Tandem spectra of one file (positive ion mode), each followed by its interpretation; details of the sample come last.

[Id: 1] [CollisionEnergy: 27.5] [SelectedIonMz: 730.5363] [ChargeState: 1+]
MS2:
86.097 (352)
91.950 (206)
184.074 (10000) = C5H15NO4P+
Annotation: The ion is C40H77NO8P+. Confidence 1.00. Retention time: 7.8 min.

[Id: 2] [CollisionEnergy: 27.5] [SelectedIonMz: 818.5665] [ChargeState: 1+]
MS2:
86.097 (574) = C5H12N+
91.953 (419)
184.074 (10000) = C5H15NO4P+
Annotation: The ion is C47H81NO8P+. Confidence 0.94. Retention time: 7.8 min.

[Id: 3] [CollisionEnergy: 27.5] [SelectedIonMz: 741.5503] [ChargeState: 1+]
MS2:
52.069 (664)
53.021 (658)
86.097 (3213) = C5H12N+
91.949 (2240)
146.982 (1621)
184.074 (823)
388.667 (903)
450.005 (915)
558.488 (10000)
560.029 (833)
682.479 (4209) = C36H70NNaO7P+
Annotation: Likely formula C39H79N2O7P ([M+Na]+, ion C39H79N2NaO7P+). Confidence 0.95. Retention time: 7.9 min.

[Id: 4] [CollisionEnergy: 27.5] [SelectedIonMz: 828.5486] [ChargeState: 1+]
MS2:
67.055 (352)
81.070 (509) = C6H9+
86.097 (4124) = C5H12N+
91.054 (237)
91.950 (837)
95.086 (490) = C7H11+
119.086 (210)
146.982 (9463) = C2H5NaO4P+
184.074 (817)
203.179 (219)
337.275 (717)
402.340 (223)
465.234 (280)
489.238 (307)
623.505 (1101)
645.487 (10000)
711.435 (210)
769.481 (994) = C43H71NaO8P+
828.550 (368) = C46H80NNaO8P+ (precursor)
Annotation: Likely formula C46H80NO8P ([M+Na]+, ion C46H80NNaO8P+). Class: Glycerophospholipids. Confidence 0.95. Retention time: 8.0 min.

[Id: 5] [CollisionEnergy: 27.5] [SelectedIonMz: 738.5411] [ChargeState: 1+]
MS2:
86.097 (805) = C5H12N+
91.949 (1174)
91.955 (762)
125.928 (412)
129.889 (379)
184.074 (10000) = C5H15NO4P+
229.014 (486)
265.777 (450)
598.274 (479)
641.074 (476)
Annotation: ether phosphatidylcholine; PC O-34:5; C42H76NO7P; [M+H]+. Retention time: 8.0 min.

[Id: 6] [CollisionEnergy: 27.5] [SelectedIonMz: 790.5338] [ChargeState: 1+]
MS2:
55.945 (604)
80.013 (714) = C4H2NO+
86.097 (5229) = C5H12N+
91.951 (3416)
129.157 (754)
146.982 (9673) = C2H5NaO4P+
184.074 (6689)
300.081 (844)
539.910 (875)
571.027 (775)
585.486 (1246)
607.470 (10000)
731.451 (846)
Annotation: Likely formula C43H78NO8P ([M+Na]+, ion C43H78NNaO8P+). Confidence 0.91. Retention time: 8.1 min.

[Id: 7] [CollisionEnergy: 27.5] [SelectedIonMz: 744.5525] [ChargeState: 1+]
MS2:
60.914 (203)
69.887 (213)
91.949 (404)
91.955 (513)
107.861 (231)
111.129 (257)
125.873 (241)
155.879 (254)
160.090 (212)
184.074 (10000) = C5H15NO4P+
523.696 (276)
574.953 (268)
671.079 (289)
Annotation: The ion is C41H79NO8P+. Class: Glycerophospholipids. Confidence 1.00. Retention time: 8.1 min.

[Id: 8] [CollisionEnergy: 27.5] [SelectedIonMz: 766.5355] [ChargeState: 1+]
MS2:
54.965 (575)
86.097 (3315) = C5H12N+
91.951 (2947)
146.982 (10000) = C2H5NaO4P+
152.165 (796)
184.073 (2023)
224.220 (678)
285.886 (736)
359.889 (806)
561.487 (1348)
583.469 (5137)
Annotation: Tentative composition C41H78NNaO8P+. Retention time: 8.2 min.

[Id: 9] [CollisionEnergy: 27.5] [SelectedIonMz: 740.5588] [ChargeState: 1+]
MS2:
86.097 (362)
91.950 (244)
184.074 (10000) = C5H15NO4P+
740.566 (466) = C42H79NO7P+ (precursor)
Annotation: [M+H]+ of PC O-34:4, C42H78NO7P (rule-based lipid annotation). Sum composition; the individual chains are not resolved. Retention time: 8.2 min.

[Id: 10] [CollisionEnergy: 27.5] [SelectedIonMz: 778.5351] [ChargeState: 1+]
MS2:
81.070 (242) = C6H9+
86.097 (3821) = C5H12N+
91.954 (202)
93.070 (372) = C7H9+
95.086 (297) = C7H11+
146.982 (10000) = C2H5NaO4P+
184.074 (313)
188.009 (231)
313.274 (548) = C19H37O3+
463.224 (394) = C23H37NaO6P+
573.490 (1536)
595.472 (7646)
719.467 (1114) = C39H69NaO8P+
778.531 (258) = C42H78NNaO8P+ (precursor)
Annotation: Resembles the [M+Na]+ spectrum of PC 36:4 (m/z 804.5514); the precursor differs by -C2H2. Formula C42H78NO8P, [M+Na]+. Probably C2H2 fewer; the site is not known. Treat the relationship as a lead only. Retention time: 8.3 min.

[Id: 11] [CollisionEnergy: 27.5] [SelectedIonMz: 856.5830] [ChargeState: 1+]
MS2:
86.097 (647) = C5H12N+
91.952 (552)
125.000 (216)
146.982 (320)
184.074 (10000) = C5H15NO4P+
673.506 (204)
Annotation: Lipid PC 42:9 (C50H82NO8P, [M+H]+); chains and positions are not fixed. Confidence 0.96. Retention time: 8.3 min.

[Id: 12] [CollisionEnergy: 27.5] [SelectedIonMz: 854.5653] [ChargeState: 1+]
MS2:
79.101 (372)
81.070 (548) = C6H9+
86.097 (4072) = C5H12N+
91.054 (551) = C7H7+
91.950 (1875)
146.982 (7607) = C2H5NaO4P+
184.074 (1073)
283.020 (588)
358.069 (418)
420.153 (466)
554.404 (449)
637.442 (522)
649.519 (1650)
671.395 (862)
671.502 (10000)
795.490 (865)
Annotation: Likely formula C48H82NO8P ([M+Na]+, ion C48H82NNaO8P+). Class: Glycerophospholipids. Confidence 0.92. Retention time: 8.4 min.

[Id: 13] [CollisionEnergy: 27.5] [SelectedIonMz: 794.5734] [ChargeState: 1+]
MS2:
86.097 (989) = C5H12N+
91.951 (447)
146.982 (454)
184.074 (10000) = C5H15NO4P+
542.491 (309)
543.497 (1396) = C33H67O5+
667.490 (807)
Annotation: Likely formula C45H80NO8P ([M+H]+, ion C45H81NO8P+). Confidence 0.91. Retention time: 8.4 min.

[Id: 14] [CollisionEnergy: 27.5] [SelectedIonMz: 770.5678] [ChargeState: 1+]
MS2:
86.097 (400) = C5H12N+
184.074 (10000) = C5H15NO4P+
Annotation: The ion is C43H81NO8P+. Confidence 0.99. Retention time: 8.5 min.

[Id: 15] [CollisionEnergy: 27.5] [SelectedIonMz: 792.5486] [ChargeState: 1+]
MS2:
86.097 (501) = C5H12N+
146.982 (366)
184.074 (10000)
Annotation: The ion is C43H80NNaO8P+. Another ion of the same compound would help confirm this. Confidence 0.95. Retention time: 8.6 min.

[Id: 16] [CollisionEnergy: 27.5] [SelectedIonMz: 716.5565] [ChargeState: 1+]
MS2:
70.911 (347)
91.948 (742)
91.953 (1281)
114.953 (406)
125.967 (387)
156.076 (402)
162.104 (424)
184.074 (10000) = C5H15NO4P+
221.094 (462) = C9H18O4P+
281.353 (588)
399.745 (439)
Annotation: Lipid: PC O-32:2 (C40H78NO7P, [M+H]+). Only the total of carbons and double bonds is known. Retention time: 8.6 min.

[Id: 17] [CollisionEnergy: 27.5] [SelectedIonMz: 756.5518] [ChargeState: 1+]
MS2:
86.097 (423) = C5H12N+
146.982 (219)
184.074 (10000) = C5H15NO4P+
571.553 (461)
Annotation: Likely formula C42H78NO8P ([M+H]+, ion C42H79NO8P+). Confidence 0.97. Retention time: 8.6 min.

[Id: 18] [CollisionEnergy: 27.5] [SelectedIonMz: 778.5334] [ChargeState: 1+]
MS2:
76.958 (488)
86.097 (3274) = C5H12N+
89.020 (415)
91.948 (904)
91.953 (1750)
120.966 (536)
146.982 (5347) = C2H5NaO4P+
184.074 (10000)
207.999 (3711) = C3H8NNaO6P+
573.486 (1830)
595.471 (3330)
650.244 (595)
Annotation: The ion is C42H78NNaO8P+. Confidence 0.97. Retention time: 8.6 min.

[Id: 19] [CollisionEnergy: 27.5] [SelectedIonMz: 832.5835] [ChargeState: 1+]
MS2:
86.097 (460) = C5H12N+
184.074 (10000) = C5H15NO4P+
Annotation: Likely formula C48H82NO8P ([M+H]+, ion C48H83NO8P+). Confidence 0.99. Retention time: 8.7 min.

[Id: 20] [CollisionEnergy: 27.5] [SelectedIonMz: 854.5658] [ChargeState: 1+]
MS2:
73.090 (519)
81.070 (432) = C6H9+
84.989 (419) = CH2NaO3+
86.097 (3682) = C5H12N+
91.949 (1212)
146.982 (7964) = C2H5NaO4P+
210.102 (515)
402.925 (463)
649.517 (1276)
671.503 (10000)
786.530 (703)
795.490 (1215) = C45H73NaO8P+
Annotation: Likely formula C48H82NO8P ([M+Na]+, ion C48H82NNaO8P+). Confidence 0.92. Retention time: 8.8 min.

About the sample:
Mass spectrometer: Thermo Q Exactive Orbitrap
Study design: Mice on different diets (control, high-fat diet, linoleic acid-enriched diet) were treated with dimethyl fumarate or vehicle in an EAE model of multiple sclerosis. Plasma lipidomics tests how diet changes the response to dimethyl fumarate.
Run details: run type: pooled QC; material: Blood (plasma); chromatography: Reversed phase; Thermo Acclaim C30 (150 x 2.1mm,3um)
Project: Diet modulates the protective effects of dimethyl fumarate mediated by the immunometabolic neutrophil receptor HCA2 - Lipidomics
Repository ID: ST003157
